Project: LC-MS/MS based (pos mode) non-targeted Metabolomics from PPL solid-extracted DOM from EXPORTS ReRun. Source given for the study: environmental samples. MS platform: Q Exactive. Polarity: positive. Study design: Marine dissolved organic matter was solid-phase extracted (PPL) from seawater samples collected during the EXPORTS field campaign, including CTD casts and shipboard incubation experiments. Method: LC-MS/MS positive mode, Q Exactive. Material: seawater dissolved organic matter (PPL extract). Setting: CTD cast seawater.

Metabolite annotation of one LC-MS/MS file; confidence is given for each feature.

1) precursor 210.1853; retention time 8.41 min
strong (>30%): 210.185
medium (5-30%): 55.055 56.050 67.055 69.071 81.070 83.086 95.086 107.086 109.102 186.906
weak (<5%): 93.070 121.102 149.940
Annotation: The ion is C13H24NO+. Estimated probability 1.00.
Peak assignments: 55.055 C4H7+ | 56.050 C3H6N+ | 67.055 C5H7+ | 69.071 C5H9+ | 81.070 C6H9+ | 83.086 C6H11+ | 93.070 C7H9+ | 95.086 C7H11+ | 107.086 C8H11+ | 109.102 C8H13+ | 121.102 C9H13+ loss of C4H11NO | 210.185 C13H24NO+ precursor
Candidates for C13H23NO [M+H]+, with the chance of each: 0.12 CC(=O)CCCCCCCCCCC#N (in silico) | 0.06 N-prop-2-ynyldecanamide, C#CCNC(=O)CCCCCCCCC | 0.05 N-[(2E,4E)-dodeca-2,4-dienyl]formamide, CCCCCCCC=CC=CCNC=O | 0.77 something else

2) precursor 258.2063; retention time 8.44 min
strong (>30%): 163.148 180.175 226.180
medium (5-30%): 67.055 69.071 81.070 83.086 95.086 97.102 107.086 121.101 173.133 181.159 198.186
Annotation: C14H28NO3+; most likely C14H27NO3 as [M+H]+. No structure assigned. Likely class: Fatty Acyls. Estimated probability 0.98.
Peak assignments: 67.055 C5H7+ | 69.071 C5H9+ | 81.070 C6H9+ | 83.086 C6H11+ | 95.086 C7H11+ | 97.102 C7H13+ | 107.086 C8H11+ | 121.101 C9H13+ | 163.148 C12H19+ loss of C2H9NO3 | 173.133 C13H17+ loss of CH11NO3 | 180.175 C12H22N+ loss of C2H6O3 | 181.159 C12H21O+ loss of C2H7NO2 | 198.186 C12H24NO+ loss of C2H4O2 | 226.180 C13H24NO2+ loss of CH4O
Candidates for C14H27NO3 [M+H]+, with the chance of each: 0.09 COC(=O)CCCCCCCCCCCC(N)=O (in silico) | 0.03 14-amino-14-oxotetradecanoic acid, NC(=O)CCCCCCCCCCCCC(=O)O (in silico) | 0.88 something else

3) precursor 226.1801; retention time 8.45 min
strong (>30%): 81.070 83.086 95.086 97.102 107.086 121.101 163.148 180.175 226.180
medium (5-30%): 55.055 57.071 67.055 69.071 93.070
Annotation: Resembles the [M+H-H2O]+ spectrum of FA 13:1;O2 (m/z 227.1642); the precursor differs by +HN -O. (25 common, 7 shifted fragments) Ion formula C13H24NO2+. Suggests O replaced by NH (such as acid to amide). Treat the relationship as a lead only. Possibly an in-source product of 2.
Peak assignments: 55.055 C4H7+ | 57.071 C4H9+ | 67.055 C5H7+ | 69.071 C5H9+ | 81.070 C6H9+ | 83.086 C6H11+ | 93.070 C7H9+ | 95.086 C7H11+ | 97.102 C7H13+ | 107.086 C8H11+ | 121.101 C9H13+ | 163.148 C12H19+ loss of CH5NO2 | 180.175 C12H22N+ loss of CH2O2 | 226.180 C13H24NO2+ precursor

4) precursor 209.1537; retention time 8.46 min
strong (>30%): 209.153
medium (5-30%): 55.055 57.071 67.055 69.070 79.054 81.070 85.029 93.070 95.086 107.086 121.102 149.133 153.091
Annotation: The ion is C13H21O2+. Estimated probability 1.00.
Peak assignments: 55.055 C4H7+ | 57.071 C4H9+ | 67.055 C5H7+ | 69.070 C5H9+ | 79.054 C6H7+ | 81.070 C6H9+ | 85.029 C4H5O2+ | 93.070 C7H9+ | 95.086 C7H11+ | 107.086 C8H11+ | 121.102 C9H13+ loss of C4H8O2 | 149.133 C11H17+ loss of C2H4O2 | 153.091 C9H13O2+ loss of C4H8 | 209.153 C13H21O2+ precursor

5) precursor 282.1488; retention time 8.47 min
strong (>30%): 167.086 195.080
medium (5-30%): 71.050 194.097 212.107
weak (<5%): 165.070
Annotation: C18H20NO2+; most likely C18H19NO2 as [M+H]+. No structure assigned. Estimated probability 0.97.
Peak assignments: 71.050 C4H7O+ | 167.086 C13H11+ | 194.097 C14H12N+ loss of C4H8O2 | 195.080 C14H11O+ loss of C4H9NO | 212.107 C14H14NO+ loss of C4H6O
Candidates for C18H19NO2 [M+H]+, with the chance of each: 0.07 CCCC(=O)NC(C(=O)c1ccccc1)c1ccccc1 (in silico) | 0.05 2-methyl-N-(2-oxo-1,2-diphenylethyl)propanamide, CC(C)C(=O)NC(C(=O)c1ccccc1)c1ccccc1 | 0.88 something else

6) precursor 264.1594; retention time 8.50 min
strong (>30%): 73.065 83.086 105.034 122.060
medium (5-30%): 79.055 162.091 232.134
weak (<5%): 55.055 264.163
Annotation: C15H22NO3+; most likely C15H21NO3 as [M+H]+. No structure assigned. Likely class: Benzene and substituted derivatives. Estimated probability 0.99.
Peak assignments: 73.065 C4H9O+ | 79.055 C6H7+ | 83.086 C6H11+ | 105.034 C7H5O+ | 122.060 C7H8NO+ | 162.091 C10H12NO+ | 232.134 C14H18NO2+ loss of CH4O | 264.163 C15H22NO3+ precursor
Candidates for C15H21NO3 [M+H]+, with the chance of each: 0.19 COC(=O)C(C)(C)C(C)(C)NC(=O)c1ccccc1 (in silico) | 0.81 something else

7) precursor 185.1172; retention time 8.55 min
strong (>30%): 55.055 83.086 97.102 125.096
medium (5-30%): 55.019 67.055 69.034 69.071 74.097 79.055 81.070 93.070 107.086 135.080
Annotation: The ion is C10H17O3+. Estimated probability 1.00.
Peak assignments: 55.019 C3H3O+ | 55.055 C4H7+ | 67.055 C5H7+ | 69.034 C4H5O+ | 69.071 C5H9+ | 79.055 C6H7+ | 81.070 C6H9+ | 83.086 C6H11+ | 93.070 C7H9+ loss of C3H8O3 | 97.102 C7H13+ loss of C3H4O3 | 107.086 C8H11+ loss of C2H6O3 | 125.096 C8H13O+ loss of C2H4O2 | 135.080 C9H11O+ loss of CH6O2

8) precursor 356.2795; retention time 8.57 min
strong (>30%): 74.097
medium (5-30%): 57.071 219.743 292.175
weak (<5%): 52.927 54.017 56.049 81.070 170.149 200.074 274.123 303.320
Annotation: The ion is C20H38NO4+. Estimated probability 0.94.
Peak assignments: 56.049 C3H6N+ | 57.071 C4H9+ | 74.097 C4H12N+ | 81.070 C6H9+
